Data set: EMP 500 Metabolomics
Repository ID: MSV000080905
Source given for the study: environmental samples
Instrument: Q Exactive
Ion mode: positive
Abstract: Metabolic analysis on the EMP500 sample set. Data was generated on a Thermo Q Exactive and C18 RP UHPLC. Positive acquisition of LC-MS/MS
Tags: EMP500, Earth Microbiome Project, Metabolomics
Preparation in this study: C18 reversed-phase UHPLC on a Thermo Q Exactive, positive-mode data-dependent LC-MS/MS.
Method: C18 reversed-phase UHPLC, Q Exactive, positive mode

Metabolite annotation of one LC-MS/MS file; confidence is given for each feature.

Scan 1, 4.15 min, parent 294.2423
57.070=480 = C4H9+ / 67.055=374 = C5H7+ / 69.070=348 = C5H9+ / 79.055=267 = C6H7+ / 81.034=243 = C5H5O+ / 81.070=479 = C6H9+ / 93.070=372 = C7H9+ / 95.049=367 = C6H7O+ (C12H25NO lost) / 95.086=291 = C7H11+ (C11H21NO2 lost) / 107.086=434 = C8H11+ (C10H21NO2 lost) / 109.101=286 = C8H13+ (C10H19NO2 lost) / 125.096=244 = C8H13O+ (C10H19NO lost) / 133.101=285 = C10H13+ (C8H19NO2 lost) / 151.112=605 = C10H15O+ (C8H17NO lost) / 165.128=238 = C11H17O+ (C7H15NO lost) / 170.118=698 = C9H16NO2+ (C9H16 lost) / 196.133=300 = C11H18NO2+ (C7H14 lost) / 277.216=1000 = C18H29O2+ (NH3 lost)
The ion is C18H32NO2+.

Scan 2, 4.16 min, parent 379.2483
57.070=1000 = C4H9+ / 165.092=116 = C10H13O2+ / 165.128=448 = C11H17O+ / 177.092=82 = C11H13O2+ / 177.128=158 = C12H17O+ / 191.107=177 = C12H15O2+ (C10H20O3 lost) / 277.180=320 = C17H25O3+ (C5H10O2 lost) / 305.176=69 = C18H25O4+ (C4H10O lost) / 333.243=135 = C21H33O3+ (CH2O2 lost) / 335.222=150 = C20H31O4+ (C2H4O lost) / 361.238=740 = C22H33O4+ (H2O lost) / 362.242=101 / 379.250=444 = C22H35O5+ precursor
The ion is C22H35O5+.

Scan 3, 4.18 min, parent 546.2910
57.070=1000 = C4H9+ / 193.087=90 = C11H13O3+ / 207.102=65 = C12H15O3+ / 225.076=65 = C11H13O5+ / 234.110=114 / 235.097=129 = C13H15O4+ / 253.107=108 = C13H17O5+ / 277.143=264 = C16H21O4+ / 323.149=116 = C17H23O6+ / 349.166=110 / 361.203=84 / 367.175=80 = C19H27O7+ (C7H17NO4 lost) / 409.186=91 / 451.233=596 = C24H35O8+ (C2H9NO3 lost) / 511.253=278 = C26H39O10+ (H2O + NH3 lost)
Likely formula C26H40O11 ([M+NH4]+, ion C26H44NO11+).

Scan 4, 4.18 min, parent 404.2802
57.070=1000 = C4H9+ / 209.118=72 = C12H17O3+ (C12H21NO lost) / 233.154=278 = C15H21O2+ (C9H17NO2 lost) / 287.202=76 = C19H27O2+ (C5H11NO2 lost) / 303.160=102 = C18H23O4+ (C6H15N lost) / 313.180=260 / 331.190=68 = C20H27O4+ (C4H11N lost) / 349.126=86 / 369.244=383 = C24H33O3+ (H2O + NH3 lost) / 404.282=107 = C24H38NO4+ precursor
The ion is C24H38NO4+.

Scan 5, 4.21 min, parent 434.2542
57.070=927 = C4H9+ / 95.086=88 = C7H11+ / 109.101=227 = C8H13+ / 139.075=123 = C8H11O2+ / 149.133=135 = C11H17+ / 151.148=134 = C11H19+ / 167.143=135 = C11H19O+ / 195.138=456 = C12H19O2+ / 217.086=66 = C13H13O3+ / 231.102=106 = C14H15O3+ / 257.081=124 / 295.170=74 / 313.143=873 / 314.147=87 / 315.159=165 = C19H23O4+ (C5H13NO2 lost) / 381.243=146 / 399.217=1000 = C24H31O5+ (H2O + NH3 lost) / 400.221=116
Likely formula C24H32O6 ([M+NH4]+, ion C24H36NO6+).

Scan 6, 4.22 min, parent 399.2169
57.070=1000 = C4H9+ / 95.086=72 = C7H11+ / 109.101=161 = C8H13+ / 111.081=63 = C7H11O+ / 125.096=53 = C8H13O+ / 139.076=68 = C8H11O2+ / 149.133=106 = C11H17+ / 151.149=64 = C11H19+ / 167.143=87 = C11H19O+ / 195.138=137 = C12H19O2+ / 217.086=42 = C13H13O3+ (C11H18O2 lost) / 239.108=43 = C16H15O2+ (C8H16O3 lost) / 257.081=101 = C15H13O4+ (C9H18O lost) / 295.169=220 = C20H23O2+ (C4H8O3 lost) / 313.143=372 = C19H21O4+ (C5H10O lost) / 315.159=62 = C19H23O4+ (C5H8O lost) / 381.244=91
The ion is C24H31O5+.

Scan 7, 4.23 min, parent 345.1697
57.070=1000 = C4H9+ / 119.085=80 = C9H11+ / 187.112=80 = C13H15O+ (C7H10O4 lost) / 197.097=76 = C14H13O+ (C6H12O4 lost) / 215.107=188 = C14H15O2+ (C6H10O3 lost) / 225.091=128 = C15H13O2+ (C5H12O3 lost) / 227.107=75 = C15H15O2+ (C5H10O3 lost) / 243.102=484 = C15H15O3+ (C5H10O2 lost) / 253.086=79 / 261.112=273 = C15H17O4+ (C5H8O lost) / 271.096=866 = C16H15O4+ (C4H10O lost) / 271.169=107 = C18H23O2+ (C2H2O3 lost) / 272.101=82 / 289.107=191 = C16H17O5+ (C4H8 lost) / 299.164=410 = C19H23O3+ (CH2O2 lost) / 327.159=902 = C20H23O4+ (H2O lost) / 328.162=98 / 345.169=623 = C20H25O5+ precursor
The ion is C20H25O5+.

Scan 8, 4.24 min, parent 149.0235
65.039=18 = C5H5+ (C3O3 lost) / 78.025=11 / 82.073=13 / 87.044=20 / 91.055=12 / 93.034=11 = C6H5O+ (C2O2 lost) / 93.070=27 / 105.034=44 = C7H5O+ (CO2 lost) / 107.086=23 / 109.076=18 / 111.044=14 / 121.028=175 = C7H5O2+ (CO lost) / 122.071=13 / 126.972=14 / 133.077=18 / 140.951=13 / 144.983=16 / 149.024=1000 = C8H5O3+ precursor
The ion is C8H5O3+.

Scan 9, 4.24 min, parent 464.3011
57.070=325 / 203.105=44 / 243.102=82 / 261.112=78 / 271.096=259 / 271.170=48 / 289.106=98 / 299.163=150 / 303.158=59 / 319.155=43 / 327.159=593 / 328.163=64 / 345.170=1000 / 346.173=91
No annotation.

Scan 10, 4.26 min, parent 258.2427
55.055=327 = C4H7+ / 57.070=629 = C4H9+ / 58.066=623 = C3H8N+ / 69.070=1000 = C5H9+ (C10H23NO2 lost) / 71.086=402 = C5H11+ (C10H21NO2 lost) / 81.070=445 = C6H9+ (C9H23NO2 lost) / 83.086=906 = C6H11+ (C9H21NO2 lost) / 95.086=592 = C7H11+ (C8H21NO2 lost) / 97.101=655 = C7H13+ (C8H19NO2 lost) / 109.101=506 = C8H13+ (C7H19NO2 lost) / 111.117=358 = C8H15+ (C7H17NO2 lost) / 121.101=247 = C9H13+ (C6H19NO2 lost) / 123.117=316 = C9H15+ (C6H17NO2 lost) / 135.117=312 = C10H15+ (C5H17NO2 lost) / 149.133=295 / 205.196=385 = C15H25+ (2 H2O + NH3 lost) / 223.206=310 = C15H27O+ (H2O + NH3 lost) / 240.233=681 = C15H30NO+ (H2O lost)
The ion is C15H32NO2+.

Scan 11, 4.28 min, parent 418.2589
57.070=1000 = C4H9+ / 95.086=59 = C7H11+ / 109.101=115 = C8H13+ / 139.076=80 = C8H11O2+ / 149.132=68 = C11H17+ / 151.148=72 = C11H19+ / 167.143=82 = C11H19O+ / 195.138=257 = C12H19O2+ / 243.102=55 = C15H15O3+ (C9H21NO2 lost) / 261.112=87 = C15H17O4+ (C9H19NO lost) / 297.148=487 / 299.164=280 = C19H23O3+ (C5H13NO2 lost) / 315.159=110 = C19H23O4+ (C5H13NO lost) / 317.174=122 = C19H25O4+ (C5H11NO lost) / 327.159=96 / 345.170=55 = C20H25O5+ (C4H11N lost) / 383.222=735 = C24H31O4+ (H2O + NH3 lost) / 384.225=102
Likely formula C24H32O5 ([M+NH4]+, ion C24H36NO5+).

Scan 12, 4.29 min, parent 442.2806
57.070=1000 = C4H9+ / 102.091=84 / 115.087=101 / 139.112=82 = C9H15O+ / 141.055=87 = C7H9O3+ / 151.076=96 = C9H11O2+ / 169.050=315 = C8H9O4+ / 193.086=164 = C11H13O3+ / 199.148=179 = C15H19+ / 205.123=90 = C13H17O2+ / 217.159=336 = C15H21O+ / 221.190=151 = C15H25O+ / 335.223=161 = C20H31O4+ (C3H9NO3 lost) / 345.206=175 = C21H29O4+ (C2H11NO3 lost) / 363.217=777 = C21H31O5+ (C2H9NO2 lost) / 364.220=120 / 389.233=137 = C23H33O5+ (2 H2O + NH3 lost) / 407.243=363 = C23H35O6+ (H2O + NH3 lost)
Likely formula C23H36O7 ([M+NH4]+, ion C23H40NO7+).

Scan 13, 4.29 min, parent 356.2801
57.070=295 = C4H9+ / 109.102=43 = C8H13+ / 205.122=84 / 207.138=77 / 293.211=1000 = C18H29O3+ (C2H9NO lost) / 294.215=72 / 301.144=43 / 311.223=128 = C18H31O4+ (C2H7N lost)
The ion is C20H38NO4+.

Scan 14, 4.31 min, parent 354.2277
57.070=1000 = C4H9+ / 59.061=733 / 69.070=215 = C5H9+ / 74.097=98 / 80.948=90 / 83.086=82 = C6H11+ / 87.055=97 / 95.086=169 = C7H11+ / 103.076=87 = C5H11O2+ / 109.101=199 = C8H13+ / 151.149=70 = C11H19+ / 179.107=199 = C11H15O2+ (C8H17NO3 lost) / 181.123=331 = C11H17O2+ (C8H15NO3 lost) / 209.081=267 = C11H13O4+ (C8H19NO lost) / 261.149=83 = C16H21O3+ (C3H11NO2 lost) / 279.158=326 = C16H23O4+ (C3H9NO lost) / 308.900=256 / 354.232=172 = C19H32NO5+ precursor
Likely formula C19H28O5 ([M+NH4]+, ion C19H32NO5+).

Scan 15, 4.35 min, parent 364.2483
57.070=371 = C4H9+ / 80.948=66 / 123.117=430 = C9H15+ / 139.112=198 = C9H15O+ / 151.112=186 = C10H15O+ / 165.091=101 = C10H13O2+ (C11H21NO2 lost) / 167.107=470 = C10H15O2+ (C11H19NO2 lost) / 169.122=194 = C10H17O2+ (C11H17NO2 lost) / 179.107=617 = C11H15O2+ (C10H19NO2 lost) / 180.115=629 = C11H16O2+• / 181.122=172 = C11H17O2+ (C10H17NO2 lost) / 189.128=74 = C13H17O+ (C8H17NO3 lost) / 245.154=347 = C16H21O2+ (C5H13NO2 lost) / 273.149=272 / 301.216=319 = C20H29O2+ (CH5NO2 lost) / 329.211=1000 = C21H29O3+ (H2O + NH3 lost) / 330.216=146 / 347.223=81 = C21H31O4+ (NH3 lost)
The ion is C21H34NO4+.

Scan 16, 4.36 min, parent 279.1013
57.070=51 / 81.070=51 = C6H9+ (C12H6O3 lost) / 95.086=51 / 149.024=48 = C8H5O3+ (C10H10 lost) / 167.086=501 = C13H11+ (C5H4O3 lost) / 177.070=57 = C14H9+ (C4H6O3 lost) / 178.078=46 / 179.086=78 = C14H11+ (C4H4O3 lost) / 195.081=473 = C14H11O+ (C4H4O2 lost) / 205.062=44 / 223.076=1000 = C15H11O2+ (C3H4O lost) / 224.079=78 / 224.129=63 / 233.060=180 = C16H9O2+ (C2H6O lost) / 251.070=611 = C16H11O3+ (C2H4 lost) / 252.074=42
Likely formula C18H14O3 ([M+H]+, ion C18H15O3+).
Ranked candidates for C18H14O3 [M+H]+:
2-ethoxy-3-phenylnaphthalene-1,4-dione, CCOC1=C(c2ccccc2)C(=O)c2ccccc2C1=O, p=0.34
2-ethoxy-6-phenylnaphthalene-1,4-dione, CCOC1=CC(=O)c2cc(-c3ccccc3)ccc2C1=O, p=0.12
2-(4-ethoxyphenyl)naphthalene-1,4-dione, CCOc1ccc(C2=CC(=O)c3ccccc3C2=O)cc1, p=0.05
2-ethoxy-5-phenylnaphthalene-1,4-dione, CCOC1=CC(=O)c2c(cccc2-c2ccccc2)C1=O, p=0.03
other, p=0.46

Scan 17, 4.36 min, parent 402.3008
57.070=104 = C4H9+ / 58.066=17 = C3H8N+ / 69.070=59 = C5H9+ / 71.086=103 = C5H11+ / 85.101=65 = C6H13+ / 86.060=104 = C4H8NO+ / 86.097=422 = C5H12N+ / 96.081=19 = C6H10N+ / 114.092=93 = C6H12NO+ / 133.065=52 = C9H9O+ / 175.076=25 = C11H11O2+ / 301.216=52 = C20H29O2+ (C5H11NO lost) / 357.279=44 = C24H37O2+ (CH3NO lost) / 384.291=22 = C25H38NO2+ (H2O lost) / 402.301=1000 = C25H40NO3+ precursor
The ion is C25H40NO3+.

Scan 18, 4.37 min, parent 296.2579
57.070=387 = C4H9+ / 67.055=560 = C5H7+ / 69.070=449 = C5H9+ / 81.070=990 = C6H9+ / 83.086=327 = C6H11+ / 93.070=348 = C7H9+ / 95.086=1000 = C7H11+ / 107.086=540 = C8H11+ (C10H23NO2 lost) / 109.101=742 = C8H13+ (C10H21NO2 lost) / 121.101=502 = C9H13+ (C9H21NO2 lost) / 123.117=396 = C9H15+ (C9H19NO2 lost) / 135.117=455 = C10H15+ (C8H19NO2 lost) / 137.133=271 = C10H17+ (C8H17NO2 lost) / 153.127=334 = C10H17O+ (C8H17NO lost) / 170.118=391 = C9H16NO2+ (C9H18 lost) / 243.211=323 = C18H27+ (2 H2O + NH3 lost) / 261.221=470 = C18H29O+ (H2O + NH3 lost) / 279.231=689 = C18H31O2+ (NH3 lost)
The ion is C18H34NO2+.

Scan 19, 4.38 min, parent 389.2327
57.070=1000 = C4H9+ / 80.948=73 / 95.086=67 = C7H11+ / 111.081=81 = C7H11O+ / 121.065=94 = C8H9O+ / 165.055=107 = C9H9O3+ / 203.108=112 = C13H15O2+ (C10H18O3 lost) / 233.154=306 = C15H21O2+ (C8H12O3 lost) / 259.170=271 = C17H23O2+ (C6H10O3 lost) / 287.164=993 = C18H23O3+ (C5H10O2 lost) / 288.167=125 / 315.159=340 = C19H23O4+ (C4H10O lost) / 317.249=77 = C21H33O2+ (C2O3 lost) / 343.227=519 = C22H31O3+ (CH2O2 lost) / 346.276=75 / 371.222=748 = C23H31O4+ (H2O lost) / 372.226=101 / 389.235=73 = C23H33O5+ precursor
The ion is C23H33O5+.

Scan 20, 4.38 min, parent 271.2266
57.034=223 = C3H5O+ / 57.070=599 = C4H9+ / 67.055=286 = C5H7+ / 69.070=1000 = C5H9+ / 71.050=391 = C4H7O+ / 81.070=766 = C6H9+ (C10H22O3 lost) / 83.086=700 = C6H11+ (C10H20O3 lost) / 85.065=310 = C5H9O+ (C11H22O2 lost) / 95.086=835 = C7H11+ (C9H20O3 lost) / 97.101=719 = C7H13+ (C9H18O3 lost) / 109.101=626 = C8H13+ (C8H18O3 lost) / 111.117=437 = C8H15+ (C8H16O3 lost) / 121.101=215 = C9H13+ (C7H18O3 lost) / 123.117=461 = C9H15+ (C7H16O3 lost) / 135.117=215 = C10H15+ (C6H16O3 lost) / 137.133=318 = C10H17+ (C6H14O3 lost) / 161.132=230 / 217.195=285
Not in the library, but it fragments like FA 16:1 offset by +15.9949 = +O. 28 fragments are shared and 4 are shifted. Likely C16H30O3, observed as [M+H]+. Likely change: an extra oxygen (hydroxylated or oxidized form). The scaffold is a hypothesis.

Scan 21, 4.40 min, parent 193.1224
57.070=228 = C4H9+ (C8H8O2 lost) / 58.066=90 / 107.050=15 = C7H7O+ (C5H10O lost) / 135.044=307 = C8H7O2+ (C4H10 lost) / 137.060=349 = C8H9O2+ (C4H8 lost) / 175.112=58 = C12H15O+ (H2O lost) / 177.092=27 = C11H13O2+ (CH4 lost) / 180.091=45 / 193.123=1000 = C12H17O2+ precursor
The ion is C12H17O2+. Possibly formed in the source.

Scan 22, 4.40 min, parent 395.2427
57.070=1000 = C4H9+ / 149.096=117 = C10H13O+ / 153.091=147 = C9H13O2+ / 177.091=557 = C11H13O2+ / 193.123=79 = C12H17O2+ / 195.102=180 = C11H15O3+ / 221.118=170 = C13H17O3+ (C9H18O3 lost) / 223.097=103 = C12H15O4+ (C10H20O2 lost) / 233.154=65 = C15H21O2+ (C7H14O4 lost) / 251.164=76 = C15H23O3+ (C7H12O3 lost) / 261.149=315 = C16H21O3+ (C6H14O3 lost) / 279.159=275 = C16H23O4+ (C6H12O2 lost) / 377.233=47 = C22H33O5+ (H2O lost)
Level 4: C22H35O6+.

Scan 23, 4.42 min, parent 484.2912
57.070=1000 = C4H9+ / 175.112=48 = C12H15O+ / 197.117=63 = C11H17O3+ / 205.123=89 = C13H17O2+ / 221.118=44 = C13H17O3+ / 233.154=87 = C15H21O2+ / 261.148=48 = C16H21O3+ / 277.180=113 = C17H25O3+ / 279.159=75 = C16H23O4+ / 305.174=376 = C18H25O4+ (C7H17NO4 lost) / 306.178=41 / 323.185=308 = C18H27O5+ (C7H15NO3 lost) / 407.243=77 = C23H35O6+ (C2H7NO2 lost)
Likely formula C25H38O8 ([M+NH4]+, ion C25H42NO8+).

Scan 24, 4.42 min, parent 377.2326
57.070=1000 = C4H9+ / 131.086=47 = C10H11+ / 149.096=196 = C10H13O+ / 177.091=919 = C11H13O2+ / 178.095=62 / 233.154=113 = C15H21O2+ (C7H12O3 lost) / 261.149=388 = C16H21O3+ (C6H12O2 lost) / 297.240=40 / 359.223=95 = C22H31O4+ (H2O lost) / 377.228=67
The ion is C22H33O5+.

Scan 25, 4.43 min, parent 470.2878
57.070=225 = C4H9+ / 127.075=65 = C7H11O2+ / 195.102=46 = C11H15O3+ / 205.107=76 = C9H17O5+ / 231.099=1000 = C12H16NaO3+ / 232.107=369 = C12H17NaO3+• / 233.115=50 = C12H18NaO3+ / 287.162=110 = C16H24NaO3+ (C10H17NO2 lost) / 288.169=473 = C16H25NaO3+• / 289.176=117 / 414.226=189 = C22H33NNaO5+ (C4H8 lost) / 470.288=422 = C26H41NNaO5+ precursor
The ion is C26H41NNaO5+. Another ion of the same compound would help confirm this.

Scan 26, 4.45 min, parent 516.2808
57.070=1000 = C4H9+ / 69.070=455 = C5H9+ / 113.096=289 = C7H13O+ / 127.076=294 = C7H11O2+ / 167.107=169 = C10H15O2+ / 179.107=281 = C11H15O2+ / 183.102=196 = C10H15O3+ / 195.102=218 = C11H15O3+ / 197.081=189 = C10H13O4+ / 207.102=312 = C12H15O3+ / 235.097=252 = C13H15O4+ / 247.169=634 = C16H23O2+ / 253.107=548 = C13H17O5+ / 309.170=146 = C17H25O5+ / 337.165=234 = C18H25O6+ (C7H17NO4 lost) / 355.175=165 = C18H27O7+ (C7H15NO3 lost) / 397.187=273 = C20H29O8+ (C5H13NO2 lost) / 415.197=592 = C20H31O9+ (C5H11NO lost)
Likely formula C25H38O10 ([M+NH4]+, ion C25H42NO10+).

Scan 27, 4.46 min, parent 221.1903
57.070=1000 = C4H9+ (C11H16O lost) / 95.086=59 = C7H11+ (C8H14O lost) / 107.086=49 = C8H11+ (C7H14O lost) / 109.101=42 = C8H13+ (C7H12O lost) / 135.081=230 = C9H11O+ (C6H14 lost) / 135.117=122 = C10H15+ (C5H10O lost) / 137.133=111 = C10H17+ (C5H8O lost) / 165.128=374 = C11H17O+ (C4H8 lost) / 221.190=984 = C15H25O+ precursor
The ion is C15H25O+.

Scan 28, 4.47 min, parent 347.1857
57.070=229 = C4H9+ / 217.123=104 = C14H17O2+ (C6H10O3 lost) / 227.107=54 = C15H15O2+ (C5H12O3 lost) / 231.102=154 = C14H15O3+ (C6H12O2 lost) / 245.117=196 = C15H17O3+ (C5H10O2 lost) / 255.102=93 / 259.097=87 = C15H15O4+ (C5H12O lost) / 263.128=154 = C15H19O4+ (C5H8O lost) / 273.112=1000 = C16H17O4+ (C4H10O lost) / 274.116=78 / 329.175=171 = C20H25O4+ (H2O lost)
The ion is C20H27O5+.

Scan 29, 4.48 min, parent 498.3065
57.070=1000 = C4H9+ / 97.065=110 = C6H9O+ / 129.091=107 = C7H13O2+ / 147.044=129 = C9H7O2+ / 175.112=200 = C12H15O+ / 191.107=250 = C12H15O2+ / 195.138=256 = C12H19O2+ / 203.107=248 = C13H15O2+ / 207.065=185 = C11H11O4+ / 219.102=97 = C13H15O3+ / 231.101=71 = C14H15O3+ / 263.128=301 = C15H19O4+ / 287.164=116 / 291.122=82 / 293.174=73 = C17H25O4+ / 305.174=82 = C18H25O4+ (C8H19NO4 lost) / 347.186=345 / 365.197=78 = C20H29O6+ (C6H15NO2 lost)
Likely formula C26H40O8 ([M+NH4]+, ion C26H44NO8+).
